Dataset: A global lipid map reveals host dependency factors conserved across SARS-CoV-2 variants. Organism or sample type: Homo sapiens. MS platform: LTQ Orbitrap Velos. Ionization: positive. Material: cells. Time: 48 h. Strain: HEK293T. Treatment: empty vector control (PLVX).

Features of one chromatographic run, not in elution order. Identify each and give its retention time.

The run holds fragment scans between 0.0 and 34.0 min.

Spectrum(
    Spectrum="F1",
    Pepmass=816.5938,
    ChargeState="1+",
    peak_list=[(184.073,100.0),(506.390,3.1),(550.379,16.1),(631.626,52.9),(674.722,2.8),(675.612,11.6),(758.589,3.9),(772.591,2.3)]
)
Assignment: [M+H]+ of PC O-40:8, C48H82NO7P (rule-based lipid annotation). Elutes at 19.5 min.
Peak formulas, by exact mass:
675.612 = C47H79O2+

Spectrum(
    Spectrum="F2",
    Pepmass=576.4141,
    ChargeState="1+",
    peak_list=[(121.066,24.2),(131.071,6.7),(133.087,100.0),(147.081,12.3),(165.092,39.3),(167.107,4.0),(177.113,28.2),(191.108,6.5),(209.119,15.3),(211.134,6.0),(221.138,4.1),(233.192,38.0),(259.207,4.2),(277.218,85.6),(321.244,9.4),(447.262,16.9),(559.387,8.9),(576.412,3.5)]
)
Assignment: Ion formula C30H58NO9+; adduct and structure open. Likely class: Benzene and substituted derivatives. Estimated probability 1.00. Elutes at 5.9 min.
Peak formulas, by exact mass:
576.412 = precursor
559.387 = C30H55O9+ (NH3 lost)
447.262 = C22H39O9+
277.218 = C18H29O2+
259.207 = C18H27O+
233.192 = C16H25O+
211.134 = C12H19O3+
209.119 = C12H17O3+
191.108 = C12H15O2+
177.113 = C8H17O4+
167.107 = C10H15O2+
165.092 = C10H13O2+
147.081 = C10H11O+
133.087 = C6H13O3+
131.071 = C6H11O3+
121.066 = C8H9O+

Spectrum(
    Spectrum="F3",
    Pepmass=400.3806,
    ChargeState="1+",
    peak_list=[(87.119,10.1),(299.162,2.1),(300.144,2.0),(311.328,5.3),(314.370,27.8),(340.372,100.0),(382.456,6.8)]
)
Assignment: Ion formula C24H50NO3+; adduct and structure open. Estimated probability 0.98. Elutes at 14.5 min.
Ranked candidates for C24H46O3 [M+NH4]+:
0.30 Lauric anhydride, CCCCCCCCCCCC(=O)OC(=O)CCCCCCCCCCC
0.70 other

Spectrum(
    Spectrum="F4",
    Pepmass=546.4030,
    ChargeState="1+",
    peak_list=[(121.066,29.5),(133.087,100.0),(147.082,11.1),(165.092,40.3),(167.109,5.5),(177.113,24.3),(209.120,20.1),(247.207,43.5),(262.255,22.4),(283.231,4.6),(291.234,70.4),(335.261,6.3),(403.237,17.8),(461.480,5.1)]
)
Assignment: Ion formula C29H56NO8+; adduct and structure open. Estimated probability 1.00. Elutes at 14.6 min.
Peak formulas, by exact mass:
291.234 = C19H31O2+
262.255 = C18H32N+
247.207 = C17H27O+
167.109 = C10H15O2+
165.092 = C10H13O2+
147.082 = C10H11O+
121.066 = C8H9O+

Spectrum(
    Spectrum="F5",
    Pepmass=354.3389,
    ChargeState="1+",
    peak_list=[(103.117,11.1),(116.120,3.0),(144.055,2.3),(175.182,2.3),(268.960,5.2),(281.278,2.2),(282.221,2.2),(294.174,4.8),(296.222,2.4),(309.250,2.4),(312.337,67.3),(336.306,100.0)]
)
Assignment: Ion formula C22H44NO2+; adduct and structure open. Estimated probability 0.91. Elutes at 11.0 min.

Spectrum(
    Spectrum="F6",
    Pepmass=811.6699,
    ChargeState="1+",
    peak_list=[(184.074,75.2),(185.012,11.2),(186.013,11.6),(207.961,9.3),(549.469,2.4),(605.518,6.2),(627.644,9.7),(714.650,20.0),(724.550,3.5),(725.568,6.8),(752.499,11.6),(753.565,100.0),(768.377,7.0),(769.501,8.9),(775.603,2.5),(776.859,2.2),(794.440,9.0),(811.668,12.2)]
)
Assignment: Lipid: SM 42:3;O2 (C47H91N2O6P, [M+H]+). Elutes at 19.7 min.
Peak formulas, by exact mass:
811.668 = precursor
627.644 = C39H83N2O3+
185.012 = C6H6N2O3P+
184.074 = C5H15NO4P+

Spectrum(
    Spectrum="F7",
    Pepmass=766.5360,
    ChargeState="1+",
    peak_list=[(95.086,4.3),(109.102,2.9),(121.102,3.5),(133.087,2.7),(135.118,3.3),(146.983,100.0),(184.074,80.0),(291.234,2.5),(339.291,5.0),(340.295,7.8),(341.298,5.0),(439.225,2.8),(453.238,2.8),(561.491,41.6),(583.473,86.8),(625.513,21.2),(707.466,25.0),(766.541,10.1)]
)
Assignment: Ion formula C41H78NNaO8P+; adduct and structure open. Likely class: Glycerophospholipids. Estimated probability 0.99. Elutes at 18.3 min.
Peak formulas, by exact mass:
766.541 = precursor
707.466 = C38H69NaO8P+ (C3H9N lost)
339.291 = C21H39O3+
146.983 = C2H5NaO4P+
95.086 = C7H11+

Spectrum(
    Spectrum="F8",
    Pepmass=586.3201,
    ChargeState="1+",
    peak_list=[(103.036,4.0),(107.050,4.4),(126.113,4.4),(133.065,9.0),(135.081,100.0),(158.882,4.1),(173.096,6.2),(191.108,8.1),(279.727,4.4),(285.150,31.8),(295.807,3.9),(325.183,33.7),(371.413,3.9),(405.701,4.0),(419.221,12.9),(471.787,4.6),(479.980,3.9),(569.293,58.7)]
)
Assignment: Ion formula C36H44NO6+; adduct and structure open. Likely class: Benzene and substituted derivatives. Estimated probability 0.98. Elutes at 5.3 min.
Peak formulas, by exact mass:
569.293 = C36H41O6+ (NH3 lost)
325.183 = C24H23N+•
285.150 = C18H21O3+
191.108 = C12H15O2+
135.081 = C9H11O+
133.065 = C9H9O+
107.050 = C7H7O+
